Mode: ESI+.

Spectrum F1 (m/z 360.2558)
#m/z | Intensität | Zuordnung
75.0260 | 100 | C3H7S+
93.0367 | 6 | C3H9OS+
117.0727 | 7 | C6H13S+
118.0319 | 16 | C4H8NOS+
131.0519 | 5 | C6H11OS+
163.0748 | 14 | C10H11O2+ loss of C9H27NOS
182.1904 | 20 | C12H24N+ loss of C7H14O3S
183.1747 | 12 | C12H23O+ loss of C7H15NO2S
256.2086 | 31 | C15H30NS+ loss of C4H8O3
286.2189 | 7 | C16H32NOS+ loss of C3H6O2
Result: Level 4: C19H37NO3S | [M+H]+. Eluted at 636 s.

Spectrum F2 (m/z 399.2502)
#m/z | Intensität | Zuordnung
55.0545 | 52 | C4H7+
57.0701 | 100 | C4H9+
59.0492 | 8 | 
83.0852 | 33 | C6H11+
98.9841 | 49 | H4O4P+
101.0960 | 11 | C6H13O+
124.9995 | 11 | C2H6O4P+
143.0099 | 43 | C2H8O5P+
199.0726 | 80 | C6H16O5P+
341.3188 | 7 | 
Result: Level 2: Tri(butoxyethyl)phosphate | C18H39O7P | [M+H]+ | C(CCC)OCCOP(=O)(OCCOCCCC)OCCOCCCC. Eluted at 655 s.

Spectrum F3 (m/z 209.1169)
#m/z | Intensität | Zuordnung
84.9595 | 12 | 
95.0855 | 8 | C7H11+ loss of C5H6O3
133.1011 | 10 | C10H13+ loss of C2H4O3
149.0597 | 10 | C9H9O2+ loss of C3H8O
153.0539 | 17 | C8H9O3+ loss of C4H8
168.0778 | 100 | C9H12O3+•
177.0550 | 10 | 
191.0702 | 7 | 
194.0933 | 25 | C11H14O3+•
209.1166 | 12 | C12H17O3+ precursor
Result: C12H17O3+; most likely C12H16O3 as [M+H]+. No structure assigned. Eluted at 626 s.
Chance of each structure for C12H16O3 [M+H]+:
  Elemicin, C=CCc1cc(OC)c(OC)c(OC)c1, p=50%
  gamma-Asarone, C=CCc1cc(OC)c(OC)cc1OC, p=27%
  not listed, p=23%

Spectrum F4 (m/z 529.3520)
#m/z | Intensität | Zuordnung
95.0490 | 94 | C6H7O+
107.0855 | 64 | C8H11+
119.0855 | 63 | C9H11+
133.1010 | 61 | C10H13+
145.1009 | 65 | C11H13+
149.0958 | 100 | C10H13O+
197.1321 | 57 | C15H17+
199.1480 | 71 | C15H19+
215.1422 | 82 | C15H19O+
309.2203 | 71 | C22H29O+
Result: C32H49O6+; most likely C32H48O6 as [M+H]+. No structure assigned. Eluted at 649 s.
Chance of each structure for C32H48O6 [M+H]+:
  Alisol C monoacetate, CC(=O)OC(CC(C)C1=C2CC(O)C3C4(C)CCC(=O)C(C)(C)C4CCC3(C)C2(C)CC1=O)C1OC1(C)C, p=10%
  CC(=O)OC1CC2C(C)(C)C(=O)C=CC2(C)C2CCC3(C)C(=CCC3C(CO)CC(O)C3OC3(C)C)C12C, p=4%
  not listed, p=86%

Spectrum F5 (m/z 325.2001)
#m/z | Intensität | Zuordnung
95.0490 | 14 | C6H7O+
209.1170 | 100 | C12H17O3+ loss of C6H12O2
237.1120 | 55 | C13H17O4+ loss of C5H12O
Result: Best ion formula, uncertain: C18H29O5+. Eluted at 647 s.

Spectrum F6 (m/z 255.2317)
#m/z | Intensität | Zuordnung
67.0542 | 69 | C5H7+ loss of C11H24O2
79.0541 | 45 | C6H7+ loss of C10H24O2
81.0698 | 96 | C6H9+ loss of C10H22O2
93.0696 | 37 | C7H9+ loss of C9H22O2
95.0854 | 100 | C7H11+ loss of C9H20O2
109.1010 | 52 | C8H13+ loss of C8H18O2
121.1011 | 81 | C9H13+ loss of C7H18O2
135.1164 | 76 | C10H15+ loss of C6H16O2
195.1376 | 39 | 
214.2161 | 90 | 
Result: Composition C16H31O2+; not identified further. Eluted at 616 s.

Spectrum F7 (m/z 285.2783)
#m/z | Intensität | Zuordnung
55.0543 | 28 | C4H7+
67.0542 | 41 | C5H7+
69.0697 | 56 | C5H9+
81.0698 | 88 | C6H9+
83.0853 | 41 | C6H11+
95.0856 | 100 | C7H11+ loss of C11H26O2
97.1013 | 66 | C7H13+ loss of C11H24O2
109.1011 | 70 | C8H13+ loss of C10H24O2
123.1166 | 30 | C9H15+ loss of C9H22O2
245.0792 | 33 | 
Result: Composition C18H37O2+; not identified further. Likely class: Fatty Acyls. Eluted at 625 s.

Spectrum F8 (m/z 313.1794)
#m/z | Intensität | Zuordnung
91.0541 | 36 | C7H7+
107.0490 | 100 | C7H7O+
108.0524 | 4 | 
121.0647 | 9 | C8H9O+ loss of C12H16O2
147.0803 | 8 | C10H11O+ loss of C10H14O2
149.0231 | 16 | C8H5O3+ loss of C12H20
Result: Best ion formula, uncertain: C20H25O3+. Eluted at 666 s.

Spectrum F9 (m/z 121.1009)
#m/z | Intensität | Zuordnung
65.0389 | 26 | C5H5+ loss of C4H8
93.0698 | 100 | C7H9+ loss of C2H4
105.0700 | 56 | C8H9+ loss of CH4
108.1467 | 37 | 
117.0190 | 47 | 
121.1013 | 88 | C9H13+ precursor
Result: Composition C9H13+; not identified further. Possibly formed in the source. Eluted at 629 s.

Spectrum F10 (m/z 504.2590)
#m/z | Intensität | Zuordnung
67.0543 | 10 | C5H7+
95.0491 | 100 | C6H7O+
107.0854 | 11 | C8H11+
149.0964 | 10 | C10H13O+
165.0909 | 13 | C10H13O2+
167.1066 | 13 | C10H15O2+
185.1325 | 10 | C14H17+
299.1279 | 20 | C18H19O4+
359.1503 | 9 | C20H23O6+ loss of C7H15NO2
427.2127 | 10 | C25H31O6+ loss of C2H7NO2
Result: C27H38NO8+; most likely C27H34O8 as [M+NH4]+. No structure assigned. Eluted at 624 s.

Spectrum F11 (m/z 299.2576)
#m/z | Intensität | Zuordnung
55.0546 | 45 | C4H7+
67.0543 | 49 | C5H7+
69.0699 | 91 | C5H9+
81.0699 | 94 | C6H9+
83.0855 | 59 | C6H11+
95.0855 | 95 | C7H11+
97.1011 | 72 | C7H13+
107.0490 | 100 | C7H7O+ loss of C11H28O2
109.1010 | 49 | C8H13+ loss of C10H22O3
193.0493 | 82 | 
Result: Composition C18H35O3+; not identified further. Eluted at 622 s.

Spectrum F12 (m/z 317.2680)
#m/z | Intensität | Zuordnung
69.0699 | 100 | C5H9+
81.0698 | 74 | C6H9+
83.0854 | 79 | C6H11+
95.0854 | 80 | C7H11+
97.1011 | 96 | C7H13+
109.1011 | 53 | C8H13+
121.1009 | 43 | C9H13+ loss of C9H24O4
149.1323 | 45 | C11H17+ loss of C7H20O4
245.2261 | 51 | C18H29+ loss of H8O4
263.2367 | 44 | C18H31O+ loss of 3 H2O
Result: C18H37O4+; most likely C18H36O4 as [M+H]+. No structure assigned. Likely class: Fatty Acyls. Eluted at 622 s.

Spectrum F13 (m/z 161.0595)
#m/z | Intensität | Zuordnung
103.0540 | 50 | C8H7+ loss of C2H2O2
118.0319 | 4 | 
131.0490 | 100 | C9H7O+ loss of CH2O
132.0525 | 4 | 
161.0596 | 29 | C10H9O2+ precursor
Result: Composition C10H9O2+; not identified further. Eluted at 616 s.

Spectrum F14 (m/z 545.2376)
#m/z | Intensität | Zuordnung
67.0541 | 12 | C5H7+
95.0490 | 79 | C6H7O+
163.0748 | 35 | C10H11O2+
185.0958 | 13 | C13H13O+
195.1013 | 100 | C11H15O3+
213.0906 | 17 | C14H13O2+
227.1061 | 22 | C15H15O2+
255.1010 | 26 | C16H15O3+
273.1119 | 45 | C16H17O4+
371.1623 | 15 | 
Result: C29H37O10+; most likely C29H36O10 as [M+H]+. No structure assigned. Eluted at 617 s.

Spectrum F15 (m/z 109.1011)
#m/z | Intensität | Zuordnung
67.0543 | 100 | C5H7+ loss of C3H6
68.0575 | 4 | 
72.9370 | 8 | 
77.9986 | 9 | 
79.0540 | 7 | C6H7+ loss of C2H6
81.0696 | 29 | C6H9+ loss of C2H4
82.0649 | 5 | 
87.0039 | 7 | 
104.8500 | 5 | 
109.1010 | 83 | C8H13+ precursor
Result: Composition C8H13+; not identified further. Eluted at 609 s.

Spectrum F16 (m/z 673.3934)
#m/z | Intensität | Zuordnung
75.0260 | 32 | 
117.0728 | 10 | 
139.0751 | 13 | C8H11O2+
185.1322 | 10 | C14H17+
197.1321 | 10 | C15H17+
199.1476 | 21 | C15H19+
293.2259 | 30 | C22H29+
294.2323 | 10 | C22H30+•
433.3098 | 100 | C30H41O2+
434.3149 | 12 | 
Result: Composition C38H57O10+; not identified further. Eluted at 653 s.

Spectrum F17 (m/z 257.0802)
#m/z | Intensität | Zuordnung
55.0053 | 5 | 
81.0694 | 9 | 
119.0487 | 6 | C8H7O+ loss of C7H6O3
132.8239 | 6 | 
137.0233 | 78 | C7H5O3+ loss of C8H8O
147.0434 | 46 | C9H7O2+ loss of C6H6O2
229.0867 | 14 | C14H13O3+ loss of CO
235.0872 | 21 | 
257.0807 | 100 | C15H13O4+ precursor
Result: C15H13O4+; most likely C15H12O4 as [M+H]+. No structure assigned. Eluted at 629 s.
Chance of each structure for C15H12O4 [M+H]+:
  isoliquiritigenin, O=C(C=Cc1ccc(O)cc1)c1ccc(O)cc1O, p=19%
  Liquiritigenin, O=C1CC(c2ccc(O)cc2)Oc2cc(O)ccc21, p=11%
  O=C1C(=C2C=CC(O)=CC2)COc2cc(O)ccc21, p=8%
  2-Dehydro-O-desmethylangolensin, C=C(C(=O)c1ccc(O)cc1O)c1ccc(O)cc1, p=4%
  not listed, p=58%

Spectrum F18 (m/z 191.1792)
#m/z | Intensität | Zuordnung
59.0493 | 35 | 
93.0698 | 20 | C7H9+ loss of C7H14
107.0853 | 42 | C8H11+ loss of C6H12
119.0853 | 18 | C9H11+ loss of C5H12
121.1010 | 30 | C9H13+ loss of C5H10
133.1012 | 28 | C10H13+ loss of C4H10
135.1167 | 100 | C10H15+ loss of C4H8
149.0233 | 59 | 
150.0265 | 26 | 
191.1790 | 20 | C14H23+ precursor
Result: Composition C14H23+; not identified further. Possibly formed in the source. Eluted at 627 s.

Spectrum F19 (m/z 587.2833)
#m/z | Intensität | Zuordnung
95.0125 | 26 | C5H3O2+
95.0491 | 30 | C6H7O+
119.0854 | 100 | C9H11+
133.1010 | 53 | C10H13+
145.1008 | 21 | C11H13+
159.1164 | 23 | C12H15+
161.0595 | 34 | C10H9O2+
201.1635 | 67 | C15H21+
319.1323 | 22 | C21H19O3+
389.2102 | 19 | C26H29O3+ loss of C6H14O7
Result: Khivorin, C32H42O10, [M+H]+, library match (level 2). SMILES CC(=O)OC1CC(OC(C)=O)C2(C)C(CC(OC(C)=O)C3(C)C2CCC2(C)C(c4ccoc4)OC(=O)C4OC423)C1(C)C. Class: Prenol lipids. Eluted at 646 s.

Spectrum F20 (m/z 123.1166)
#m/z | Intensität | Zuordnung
61.0073 | 12 | 
67.0541 | 12 | C5H7+ loss of C4H8
71.8795 | 11 | 
81.0699 | 100 | C6H9+ loss of C3H6
83.0607 | 15 | 
95.0491 | 66 | 
123.1168 | 80 | C9H15+ precursor
Result: Composition C9H15+; not identified further. Eluted at 679 s.

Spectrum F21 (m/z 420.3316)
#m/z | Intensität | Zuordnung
83.0853 | 11 | C6H11+
89.0596 | 35 | 
93.0697 | 12 | C7H9+
95.0853 | 23 | C7H11+
107.0854 | 24 | C8H11+
109.1010 | 17 | C8H13+
121.1009 | 19 | C9H13+
133.0856 | 19 | 
135.1165 | 100 | C10H15+
195.1226 | 40 | C8H19O5+
Result: C22H46NO6+; most likely C22H42O6 as [M+NH4]+. No structure assigned. Eluted at 627 s.

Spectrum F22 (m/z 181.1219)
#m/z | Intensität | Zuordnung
93.0695 | 6 | C7H9+ loss of C4H8O2
95.0852 | 6 | C7H11+ loss of C4H6O2
98.9613 | 11 | 
107.0854 | 9 | C8H11+ loss of C3H6O2
116.9716 | 4 | 
121.1010 | 8 | C9H13+ loss of C2H4O2
135.1166 | 17 | C10H15+ loss of CH2O2
139.0752 | 7 | C8H11O2+ loss of C3H6
163.1116 | 11 | C11H15O+ loss of H2O
181.1221 | 100 | C11H17O2+ precursor
Result: C11H17O2+; most likely C11H16O2 as [M+H]+. No structure assigned. Eluted at 610 s.
Chance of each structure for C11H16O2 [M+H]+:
  Dihydroactinidiolide, CC1(C)CCCC2(C)OC(=O)C=C12, p=15%
  not listed, p=85%

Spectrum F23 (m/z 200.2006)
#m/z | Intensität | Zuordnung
81.0696 | 6 | C6H9+ loss of C6H17NO
88.0756 | 10 | C4H10NO+ loss of C8H16
95.0853 | 7 | C7H11+ loss of C5H15NO
102.0913 | 5 | C5H12NO+ loss of C7H14
117.9594 | 12 | 
128.9504 | 5 | 
145.1011 | 9 | 
158.1539 | 18 | C9H20NO+ loss of C3H6
159.1572 | 5 | 
200.2007 | 100 | C12H26NO+ precursor
Result: C12H26NO+; most likely C12H25NO as [M+H]+. No structure assigned. Likely class: Fatty Acyls. Eluted at 657 s.

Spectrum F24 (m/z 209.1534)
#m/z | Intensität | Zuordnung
84.9596 | 94 | 
121.0647 | 36 | C8H9O+ loss of C5H12O
131.0855 | 41 | C10H11+ loss of C3H10O2
133.1010 | 100 | C10H13+ loss of C3H8O2
149.0597 | 36 | 
149.0960 | 41 | C10H13O+ loss of C3H8O
151.1114 | 39 | C10H15O+ loss of C3H6O
177.0546 | 36 | 
191.1429 | 41 | C13H19O+ loss of H2O
209.1537 | 41 | C13H21O2+ precursor
Result: Composition C13H21O2+; not identified further. Eluted at 618 s.

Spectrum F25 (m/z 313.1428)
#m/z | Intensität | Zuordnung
91.0541 | 100 | C7H7+
107.0490 | 50 | C7H7O+
149.0232 | 46 | C8H5O3+ loss of C11H16O
Result: C19H21O4+; most likely C19H20O4 as [M+H]+. No structure assigned. Eluted at 672 s.

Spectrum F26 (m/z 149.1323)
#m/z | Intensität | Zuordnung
59.0493 | 19 | 
73.0647 | 36 | 
79.0540 | 10 | C6H7+ loss of C5H10
81.0698 | 21 | C6H9+ loss of C5H8
91.0539 | 8 | C7H7+ loss of C4H10
93.0697 | 58 | C7H9+ loss of C4H8
107.0853 | 35 | C8H11+ loss of C3H6
121.0281 | 9 | 
121.1010 | 23 | C9H13+ loss of C2H4
149.1322 | 100 | C11H17+ precursor
Result: Composition C11H17+; not identified further. Eluted at 608 s.

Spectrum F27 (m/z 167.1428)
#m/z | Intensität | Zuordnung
69.0698 | 22 | C5H9+ loss of C6H10O
81.0697 | 23 | C6H9+ loss of C5H10O
83.0854 | 23 | C6H11+ loss of C5H8O
93.0698 | 38 | C7H9+ loss of C4H10O
95.0854 | 16 | C7H11+ loss of C4H8O
107.0854 | 30 | C8H11+ loss of C3H8O
111.0205 | 32 | 
121.1011 | 18 | C9H13+ loss of C2H6O
149.1324 | 100 | C11H17+ loss of H2O
167.1427 | 74 | C11H19O+ precursor
Result: Composition C11H19O+; not identified further. Eluted at 651 s.

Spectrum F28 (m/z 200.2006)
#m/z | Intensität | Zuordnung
69.0697 | 20 | C5H9+ loss of C7H17NO
81.0699 | 34 | C6H9+ loss of C6H17NO
95.0854 | 32 | C7H11+ loss of C5H15NO
117.9593 | 40 | 
121.1010 | 21 | 
147.1163 | 19 | 
158.1539 | 94 | C9H20NO+ loss of C3H6
159.1165 | 21 | 
159.1574 | 22 | 
200.2007 | 100 | C12H26NO+ precursor
Result: C12H26NO+; most likely C12H25NO as [M+H]+. No structure assigned. Likely class: Fatty Acyls. Eluted at 635 s.

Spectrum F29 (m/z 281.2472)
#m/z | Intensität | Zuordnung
55.0545 | 52 | C4H7+
69.0699 | 99 | C5H9+
81.0699 | 100 | C6H9+
83.0855 | 78 | C6H11+ loss of C12H22O2
95.0855 | 93 | C7H11+ loss of C11H22O2
97.1012 | 88 | C7H13+ loss of C11H20O2
109.1010 | 58 | C8H13+ loss of C10H20O2
149.0230 | 63 | 
149.1321 | 56 | C11H17+ loss of C7H16O2
150.0268 | 77 | 
Result: Composition C18H33O2+; not identified further. Likely class: Fatty Acyls. Eluted at 622 s.

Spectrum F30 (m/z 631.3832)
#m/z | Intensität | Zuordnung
133.1011 | 9 | C10H13+
185.1328 | 10 | C14H17+
195.1017 | 12 | C11H15O3+
197.1329 | 10 | C15H17+
199.1486 | 16 | C15H19+
293.2252 | 25 | C22H29+
294.2329 | 10 | 
393.2783 | 11 | C27H37O2+
433.3093 | 100 | C30H41O2+ loss of C6H14O7
434.3080 | 13 | 
Result: Composition C36H55O9+; not identified further. Likely class: Prenol lipids. Eluted at 637 s.

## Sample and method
Listed for the study as a whole: Bacteria, Fungi
MS platform: Q Exactive Plus
Preparation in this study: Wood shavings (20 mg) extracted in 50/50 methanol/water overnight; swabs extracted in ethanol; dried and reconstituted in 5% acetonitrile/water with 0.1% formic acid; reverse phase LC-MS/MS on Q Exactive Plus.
Material: wood shavings extract
Method: reverse phase LC-MS/MS, Q Exactive Plus
Extract: 50% methanol soak
Study: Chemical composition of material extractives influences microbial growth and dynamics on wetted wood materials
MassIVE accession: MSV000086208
